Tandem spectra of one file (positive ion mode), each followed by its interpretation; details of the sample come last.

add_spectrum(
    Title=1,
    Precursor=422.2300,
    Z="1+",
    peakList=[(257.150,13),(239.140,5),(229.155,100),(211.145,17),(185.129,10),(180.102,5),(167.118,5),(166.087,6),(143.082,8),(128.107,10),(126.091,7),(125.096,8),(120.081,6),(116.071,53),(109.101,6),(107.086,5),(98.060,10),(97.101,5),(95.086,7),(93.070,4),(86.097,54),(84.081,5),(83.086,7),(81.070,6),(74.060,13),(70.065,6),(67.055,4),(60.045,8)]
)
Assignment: Peaks explained: 257.150 C12H21N2O4+, 229.155 C11H21N2O3+, 211.145 C11H19N2O2+, 116.071 C5H10NO2+, 86.097 C5H12N+, 74.060 C3H8NO+. Likely formula C21H31N3O6 ([M+H]+, ion C21H32N3O6+). tR 184 s.

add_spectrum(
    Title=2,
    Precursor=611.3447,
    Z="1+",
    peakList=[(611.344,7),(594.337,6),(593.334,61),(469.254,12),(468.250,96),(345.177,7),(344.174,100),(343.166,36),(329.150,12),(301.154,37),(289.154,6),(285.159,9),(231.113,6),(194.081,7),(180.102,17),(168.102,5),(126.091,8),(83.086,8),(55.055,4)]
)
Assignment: Likely formula C33H46N4O7 ([M+H]+, ion C33H47N4O7+). Class: Tetrapyrroles and derivatives. tR 188 s.

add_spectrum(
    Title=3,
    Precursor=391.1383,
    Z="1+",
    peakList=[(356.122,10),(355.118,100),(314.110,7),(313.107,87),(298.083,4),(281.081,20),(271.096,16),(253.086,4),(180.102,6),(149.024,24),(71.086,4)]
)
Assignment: Main product ions: 355.118 C20H19O6+, 313.107 C18H17O5+, 281.081 C17H13O4+, 149.024 C8H5O3+. Likely formula C20H22O8 ([M+H]+, ion C20H23O8+). tR 183 s.

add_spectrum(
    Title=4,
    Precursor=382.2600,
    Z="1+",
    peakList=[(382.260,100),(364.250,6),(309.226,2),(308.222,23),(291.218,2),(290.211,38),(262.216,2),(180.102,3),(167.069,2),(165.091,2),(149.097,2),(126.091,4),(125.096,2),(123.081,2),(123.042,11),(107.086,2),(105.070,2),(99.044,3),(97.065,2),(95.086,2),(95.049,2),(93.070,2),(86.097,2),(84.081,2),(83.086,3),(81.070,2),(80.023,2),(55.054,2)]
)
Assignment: Likely formula C21H35NO5 ([M+H]+, ion C21H36NO5+). tR 191 s.

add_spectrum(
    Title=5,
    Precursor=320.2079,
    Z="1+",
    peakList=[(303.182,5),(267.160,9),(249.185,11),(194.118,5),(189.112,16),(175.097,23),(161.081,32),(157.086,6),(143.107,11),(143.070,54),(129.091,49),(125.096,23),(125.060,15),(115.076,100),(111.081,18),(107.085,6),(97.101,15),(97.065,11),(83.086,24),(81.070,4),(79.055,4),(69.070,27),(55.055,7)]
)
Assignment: Likely formula C15H26O6 ([M+NH4]+, ion C15H30NO6+). tR 231 s.
Chance of each structure for C15H26O6 [M+NH4]+: O=C(O)CCCCCCCOC(=O)CCCCCC(=O)O (in silico): 0.15 | O=C(O)CCCCCCCC(=O)OCCCCCC(=O)O (in silico): 0.04 | other: 0.81

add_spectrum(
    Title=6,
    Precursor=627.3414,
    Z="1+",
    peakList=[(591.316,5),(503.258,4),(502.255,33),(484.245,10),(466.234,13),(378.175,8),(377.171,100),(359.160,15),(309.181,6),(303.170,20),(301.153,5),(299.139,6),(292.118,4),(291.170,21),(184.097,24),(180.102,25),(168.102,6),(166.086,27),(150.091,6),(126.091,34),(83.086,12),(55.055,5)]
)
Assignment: Likely formula C33H46N4O8 ([M+H]+, ion C33H47N4O8+). Class: Tetrapyrroles and derivatives. tR 218 s.

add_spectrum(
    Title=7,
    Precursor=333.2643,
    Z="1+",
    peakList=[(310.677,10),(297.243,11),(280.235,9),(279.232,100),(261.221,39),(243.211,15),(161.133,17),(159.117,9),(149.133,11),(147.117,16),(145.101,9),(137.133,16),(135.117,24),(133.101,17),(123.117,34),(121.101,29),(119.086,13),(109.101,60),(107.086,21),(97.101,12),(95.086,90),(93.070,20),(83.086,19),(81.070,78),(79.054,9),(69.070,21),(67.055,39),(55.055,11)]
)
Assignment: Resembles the [M+H]+ spectrum of 13,14-dihydro Prostaglandin F1-alpha (CCCCCC(O)CCC1C(O)CC(O)C1CCCCCCC(=O)O, m/z 359.2792); the precursor differs by -C2H2. So [M+H]+ of C18H36O5. Most simply C2H2 fewer, position undetermined. The scaffold is a hypothesis. tR 223 s.

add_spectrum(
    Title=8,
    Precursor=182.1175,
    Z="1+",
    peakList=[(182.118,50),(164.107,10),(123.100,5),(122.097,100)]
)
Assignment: Fragments: 164.107 C10H14NO+, 122.097 C8H12N+. Composition C10H16NO2+; not identified further. tR 211 s.

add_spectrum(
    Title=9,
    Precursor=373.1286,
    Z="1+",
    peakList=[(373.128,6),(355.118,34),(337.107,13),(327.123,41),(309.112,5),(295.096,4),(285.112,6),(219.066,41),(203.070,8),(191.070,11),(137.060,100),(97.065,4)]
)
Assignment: Composition C20H21O7+; not identified further. tR 179 s.

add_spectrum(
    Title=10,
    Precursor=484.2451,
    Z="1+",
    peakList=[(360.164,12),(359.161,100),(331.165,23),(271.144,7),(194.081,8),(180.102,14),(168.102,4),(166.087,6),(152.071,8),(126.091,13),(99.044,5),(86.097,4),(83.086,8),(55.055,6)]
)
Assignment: Composition C26H34N3O6+; not identified further. Class: Tetrapyrroles and derivatives. tR 208 s.

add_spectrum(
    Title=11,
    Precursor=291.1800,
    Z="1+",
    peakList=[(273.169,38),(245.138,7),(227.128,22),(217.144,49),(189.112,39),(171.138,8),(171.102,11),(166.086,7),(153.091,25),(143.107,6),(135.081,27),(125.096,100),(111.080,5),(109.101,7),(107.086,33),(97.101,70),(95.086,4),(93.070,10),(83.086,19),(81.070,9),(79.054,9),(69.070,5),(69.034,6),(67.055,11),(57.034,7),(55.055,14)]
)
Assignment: Peaks explained: 125.096 C8H13O+, 97.101 C7H13+. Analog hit: MG 9:1;O2 | [M+H]+ | delta +28.0313 | +C2H4. Likely C14H26O6, observed as [M+H]+. The link is tentative. tR 219 s.

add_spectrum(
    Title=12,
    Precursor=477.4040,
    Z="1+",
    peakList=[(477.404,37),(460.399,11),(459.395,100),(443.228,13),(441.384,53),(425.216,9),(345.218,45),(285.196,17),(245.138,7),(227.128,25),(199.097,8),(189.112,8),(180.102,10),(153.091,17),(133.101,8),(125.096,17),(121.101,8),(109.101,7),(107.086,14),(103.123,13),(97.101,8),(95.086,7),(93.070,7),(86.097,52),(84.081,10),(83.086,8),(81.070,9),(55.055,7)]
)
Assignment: Likely formula C29H52N2O3 ([M+H]+, ion C29H53N2O3+). Class: Steroids and steroid derivatives. tR 220 s.
Chance of each structure for C29H52N2O3 [M+H]+: CC(CCC(=O)NCCCCCN)C1CCC2C3CC(O)C4CC(O)CCC4(C)C3CCC12C (in silico): 0.14 | CC(CCC(=O)NCCCCCN)C1CCC2C3CCC4CC(O)CCC4(C)C3CC(O)C12C (in silico): 0.05 | CC(CCC(=O)NCCCCCN)C1CCC2C3C(O)CC4CCCCC4(C)C3CC(O)C12C (in silico): 0.03 | other: 0.78

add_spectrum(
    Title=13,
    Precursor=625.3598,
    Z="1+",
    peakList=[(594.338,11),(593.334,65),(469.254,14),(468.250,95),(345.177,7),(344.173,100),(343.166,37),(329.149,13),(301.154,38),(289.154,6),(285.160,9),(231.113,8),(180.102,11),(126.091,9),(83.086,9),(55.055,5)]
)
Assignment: Likely formula C34H48N4O7 ([M+H]+, ion C34H49N4O7+). Class: Tetrapyrroles and derivatives. tR 195 s.

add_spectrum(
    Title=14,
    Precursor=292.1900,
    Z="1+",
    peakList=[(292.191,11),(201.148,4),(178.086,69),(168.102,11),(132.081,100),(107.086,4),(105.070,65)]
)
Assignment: Likely formula C17H25NO3 ([M+H]+, ion C17H26NO3+). Class: Carboxylic acids and derivatives. tR 202 s.
Chance of each structure for C17H25NO3 [M+H]+: CCCCCC(=O)CC(NCCc1ccccc1)C(=O)O (in silico): 0.21 | other: 0.79

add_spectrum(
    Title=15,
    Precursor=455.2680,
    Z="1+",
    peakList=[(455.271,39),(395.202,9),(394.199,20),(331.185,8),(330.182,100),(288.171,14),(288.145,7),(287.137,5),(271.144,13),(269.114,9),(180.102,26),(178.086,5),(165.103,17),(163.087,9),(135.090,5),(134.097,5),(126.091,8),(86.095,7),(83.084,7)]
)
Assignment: Composition C25H35N4O4+; not identified further. tR 187 s.

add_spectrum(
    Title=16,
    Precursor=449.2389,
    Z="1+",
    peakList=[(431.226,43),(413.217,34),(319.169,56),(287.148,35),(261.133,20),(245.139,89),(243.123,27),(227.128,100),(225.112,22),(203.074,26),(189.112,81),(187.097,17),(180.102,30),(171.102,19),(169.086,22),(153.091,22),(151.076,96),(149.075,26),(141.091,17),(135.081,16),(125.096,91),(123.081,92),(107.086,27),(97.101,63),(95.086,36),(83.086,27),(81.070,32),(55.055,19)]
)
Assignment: Composition C21H37O10+; not identified further. Another ion of the same compound would help confirm this. tR 204 s.

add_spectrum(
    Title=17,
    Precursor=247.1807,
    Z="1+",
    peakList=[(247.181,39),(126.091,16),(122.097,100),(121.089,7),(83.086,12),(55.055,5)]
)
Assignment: Fragment formulas: 126.091 C7H12NO+, 122.097 C8H12N+, 83.086 C6H11+. Composition C15H23N2O+; not identified further. tR 211 s.

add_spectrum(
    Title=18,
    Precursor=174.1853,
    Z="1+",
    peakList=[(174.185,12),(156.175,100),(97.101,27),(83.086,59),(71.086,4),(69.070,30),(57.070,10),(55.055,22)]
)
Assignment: Likely formula C10H23NO ([M+H]+, ion C10H24NO+). tR 190 s.

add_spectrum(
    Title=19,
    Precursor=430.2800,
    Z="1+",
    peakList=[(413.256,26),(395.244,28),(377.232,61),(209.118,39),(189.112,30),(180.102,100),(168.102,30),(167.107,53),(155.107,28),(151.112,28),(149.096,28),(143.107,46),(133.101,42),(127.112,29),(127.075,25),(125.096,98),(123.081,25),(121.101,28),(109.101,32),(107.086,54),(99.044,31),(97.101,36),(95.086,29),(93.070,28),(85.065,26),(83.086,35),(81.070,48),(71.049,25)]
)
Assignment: Fragments: 377.232 C22H33O5+, 180.102 C10H14NO2+, 125.096 C8H13O+. Composition C22H40NO7+; not identified further. tR 221 s.

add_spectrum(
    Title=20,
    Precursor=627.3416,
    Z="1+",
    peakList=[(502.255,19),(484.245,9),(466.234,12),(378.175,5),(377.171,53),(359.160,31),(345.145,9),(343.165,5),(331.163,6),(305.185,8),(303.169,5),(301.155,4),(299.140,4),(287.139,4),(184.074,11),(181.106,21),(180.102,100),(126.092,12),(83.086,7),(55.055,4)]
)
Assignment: Likely formula C33H46N4O8 ([M+H]+, ion C33H47N4O8+). Class: Tetrapyrroles and derivatives. tR 186 s.

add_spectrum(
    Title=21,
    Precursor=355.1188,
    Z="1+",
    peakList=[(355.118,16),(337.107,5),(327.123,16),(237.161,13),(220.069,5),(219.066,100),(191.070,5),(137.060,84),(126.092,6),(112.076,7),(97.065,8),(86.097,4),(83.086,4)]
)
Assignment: Composition C20H19O6+; not identified further. tR 180 s.

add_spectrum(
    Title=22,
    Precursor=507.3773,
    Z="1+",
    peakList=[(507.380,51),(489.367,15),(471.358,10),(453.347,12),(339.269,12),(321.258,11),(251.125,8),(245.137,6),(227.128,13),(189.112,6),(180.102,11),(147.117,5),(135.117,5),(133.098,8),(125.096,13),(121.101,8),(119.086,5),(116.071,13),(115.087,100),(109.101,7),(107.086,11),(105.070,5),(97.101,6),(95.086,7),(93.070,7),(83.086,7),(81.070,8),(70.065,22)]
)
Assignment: Likely formula C29H50N2O5 ([M+H]+, ion C29H51N2O5+). tR 229 s.

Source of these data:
Sample origin: Homo sapiens
MS platform: Q Exactive
Sample metadata: clinical group: healthy; method: C18 positive ESI, Q Exactive; extract: ethanol-water (9:1); material: feces
Data set: Amerindians UrbanizationGradient
Tags: feces, urine, skin, urban
